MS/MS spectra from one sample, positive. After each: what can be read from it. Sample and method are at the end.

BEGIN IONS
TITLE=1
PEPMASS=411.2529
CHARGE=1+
81.070 125 C6H9+
93.070 84 C7H9+
95.050 136 C6H7O+
95.086 124 C7H11+
99.045 114 C5H7O2+
107.086 145 C8H11+
111.044 107 C6H7O2+
119.086 238 C9H11+
121.101 131 C9H13+
133.101 111 C10H13+
145.101 150 C11H13+
147.080 79 C10H11O+
147.117 86 C11H15+
157.101 115 C12H13+
159.117 197 C12H15+
161.096 75 C11H13O+
161.133 112 C12H17+
171.117 144 C13H15+
173.096 74 C12H13O+
173.133 123 C13H17+
185.132 110 C14H17+
197.133 85 C15H17+
199.147 91 C15H19+
211.148 84 C16H19+
213.128 105 C15H17O+
215.142 74
225.163 78 C17H21+
227.143 95 C16H19O+
227.178 86
253.196 76 C19H25+
281.190 141 C20H25O+
283.206 85 C20H27O+
365.248 97 C25H33O2+
375.231 106 C26H31O2+
393.242 303 C26H33O3+
411.253 999 precursor
END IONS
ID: Ion formula C26H35O4+; adduct and structure open. Elutes at 6.3 min.

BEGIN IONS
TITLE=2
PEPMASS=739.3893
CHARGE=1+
55.055 88 C4H7+
57.034 155 C3H5O+
69.034 95 C4H5O+
71.050 561 C4H7O+
81.070 187 C6H9+
83.050 240 C5H7O+
85.029 999 C4H5O2+
93.070 123 C7H9+
95.050 117 C6H7O+
95.086 208 C7H11+
99.045 100 C5H7O2+
107.086 150 C8H11+
109.101 151 C8H13+
111.044 295 C6H7O2+
119.086 240 C9H11+
121.102 191 C9H13+
129.055 483 C6H9O3+
133.102 98 C10H13+
135.117 127 C10H15+
145.102 116 C11H13+
147.066 115 C6H11O4+
147.117 121 C11H15+
149.133 122 C11H17+
159.117 165 C12H15+
161.132 114 C12H17+
165.091 126 C10H13O2+
171.117 87 C13H15+
173.132 95 C13H17+
185.132 90 C14H17+
187.112 97 C13H15O+
187.148 145 C14H19+
227.142 84
227.179 144 C17H23+
283.206 129 C20H27O+
411.253 95 C26H35O4+
559.287 93
END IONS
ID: Likely formula C38H58O14 ([M+H]+, ion C38H59O14+). Elutes at 6.3 min.

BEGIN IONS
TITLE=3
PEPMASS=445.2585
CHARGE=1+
69.034 146 C4H5O+
81.071 323 C6H9+
83.050 152 C5H7O+
93.070 259 C7H9+
95.050 197 C6H7O+
95.086 257 C7H11+
105.071 182 C8H9+
107.086 359 C8H11+
109.065 155 C7H9O+
109.101 133 C8H13+
111.044 135 C6H7O2+
119.086 359 C9H11+
121.101 216 C9H13+
131.086 154 C10H11+
133.102 288 C10H13+
135.081 198 C9H11O+
135.117 193 C10H15+
143.086 138 C11H11+
145.101 373 C11H13+
147.117 249 C11H15+
157.102 191 C12H13+
159.117 402 C12H15+
161.096 227 C11H13O+
161.133 231 C12H17+
175.112 137 C12H15O+
187.112 147 C13H15O+
187.149 277 C14H19+
189.128 208 C13H17O+
199.148 154 C15H19+
201.164 136 C15H21+
253.195 280 C19H25+
271.205 223
281.189 224
299.200 353 C20H27O2+
427.249 298 C26H35O5+
445.258 999 precursor
END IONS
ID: Ion formula C26H37O6+; adduct and structure open. Elutes at 6.3 min.

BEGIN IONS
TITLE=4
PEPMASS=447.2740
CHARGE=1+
69.034 248 C4H5O+
81.070 734 C6H9+
83.050 319 C5H7O+
85.029 248 C4H5O2+
93.070 425 C7H9+
95.050 212 C6H7O+
95.086 663 C7H11+
105.070 409 C8H9+
107.086 462 C8H11+
109.102 434 C8H13+
111.044 278 C6H7O2+
119.086 713 C9H11+
121.101 999 C9H13+
123.081 194 C8H11O+
123.117 178 C9H15+
133.101 393 C10H13+
135.081 176 C9H11O+
135.117 496 C10H15+
139.076 277 C8H11O2+
145.101 370 C11H13+
147.117 458 C11H15+
149.133 298 C11H17+
157.101 257 C12H13+
159.117 515 C12H15+
161.132 387 C12H17+
171.117 213 C13H15+
173.133 265 C13H17+
185.133 211 C14H17+
187.148 455 C14H19+
189.164 521 C14H21+
213.163 175 C16H21+
227.180 245 C17H23+
255.211 299 C19H27+
283.204 248
301.216 263 C20H29O2+
447.275 220 precursor
END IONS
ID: Ion formula C26H39O6+; adduct and structure open. Likely class: Prenol lipids. Elutes at 6.4 min.

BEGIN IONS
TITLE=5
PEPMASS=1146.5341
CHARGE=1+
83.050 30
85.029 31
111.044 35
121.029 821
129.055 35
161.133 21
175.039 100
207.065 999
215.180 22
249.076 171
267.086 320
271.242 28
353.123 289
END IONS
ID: No annotation. Elutes at 6.4 min.

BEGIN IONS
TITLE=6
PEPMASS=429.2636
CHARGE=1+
81.070 842 C6H9+
83.050 259 C5H7O+
93.070 520 C7H9+
95.050 282 C6H7O+
95.086 502 C7H11+
105.070 512 C8H9+
107.086 603 C8H11+
109.065 311 C7H9O+
109.101 401 C8H13+
111.044 237 C6H7O2+
119.086 811 C9H11+
121.101 556 C9H13+
131.086 288 C10H11+
133.101 488 C10H13+
135.081 361 C9H11O+
135.117 335 C10H15+
145.101 603 C11H13+
147.117 469 C11H15+
157.101 366 C12H13+
159.117 821 C12H15+
161.096 236 C11H13O+
161.132 884 C12H17+
171.117 242 C13H15+
173.132 471 C13H17+
185.133 292 C14H17+
187.148 539 C14H19+
199.148 307 C15H19+
225.162 261
227.179 309 C17H23+
229.195 229 C17H25+
253.195 319 C19H25+
255.210 502 C19H27+
265.194 233 C20H25+
283.205 999 C20H27O+
411.253 388 C26H35O4+
429.263 804 precursor
END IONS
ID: Ion formula C26H37O5+; adduct and structure open. Elutes at 6.4 min.

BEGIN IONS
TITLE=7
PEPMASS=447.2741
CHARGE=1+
69.034 265 C4H5O+
81.070 677 C6H9+
83.050 344 C5H7O+
85.029 240 C4H5O2+
93.070 469 C7H9+
95.050 202 C6H7O+
95.086 617 C7H11+
105.070 356 C8H9+
107.086 533 C8H11+
109.102 435 C8H13+
111.044 240 C6H7O2+
115.039 240 C5H7O3+
119.086 968 C9H11+
121.101 999 C9H13+
131.086 184 C10H11+
133.101 458 C10H13+
135.080 172 C9H11O+
135.117 342 C10H15+
139.075 286 C8H11O2+
145.101 452 C11H13+
147.117 447 C11H15+
149.132 297 C11H17+
157.101 240 C12H13+
159.117 480 C12H15+
161.133 384 C12H17+
171.117 217 C13H15+
173.133 253 C13H17+
185.133 234 C14H17+
187.148 438 C14H19+
189.164 591 C14H21+
197.133 202 C15H17+
227.179 233 C17H23+
255.210 260 C19H27+
283.206 239 C20H27O+
301.217 219 C20H29O2+
429.263 181 C26H37O5+
END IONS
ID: Ion formula C26H39O6+; adduct and structure open. Likely class: Prenol lipids. Elutes at 6.4 min.

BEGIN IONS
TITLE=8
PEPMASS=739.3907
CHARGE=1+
71.050 494 C4H7O+
81.070 121 C6H9+
83.050 314 C5H7O+
85.029 999 C4H5O2+
93.070 166 C7H9+
95.050 145 C6H7O+
95.086 209 C7H11+
99.044 108 C5H7O2+
105.070 119 C8H9+
107.086 150 C8H11+
109.101 155 C8H13+
111.044 394 C6H7O2+
119.086 365 C9H11+
121.101 275 C9H13+
129.055 380 C6H9O3+
133.101 147 C10H13+
135.081 148 C9H11O+
135.117 87 C10H15+
145.101 230 C11H13+
147.117 162 C11H15+
149.132 103 C11H17+
157.101 115 C12H13+
159.117 246 C12H15+
161.096 91 C11H13O+
161.133 166 C12H17+
171.117 99 C13H15+
173.132 125 C13H17+
175.112 101 C12H15O+
185.132 98 C14H17+
187.148 137 C14H19+
197.132 89 C15H17+
227.180 92 C17H23+
281.189 85
283.206 119 C20H27O+
411.251 103
429.265 108
END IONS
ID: Likely formula C38H58O14 ([M+H]+, ion C38H59O14+). Likely class: Steroids and steroid derivatives. Elutes at 6.4 min.

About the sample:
Source: Capsicum annuum
Mass spectrometer: Orbitrap Fusion
Study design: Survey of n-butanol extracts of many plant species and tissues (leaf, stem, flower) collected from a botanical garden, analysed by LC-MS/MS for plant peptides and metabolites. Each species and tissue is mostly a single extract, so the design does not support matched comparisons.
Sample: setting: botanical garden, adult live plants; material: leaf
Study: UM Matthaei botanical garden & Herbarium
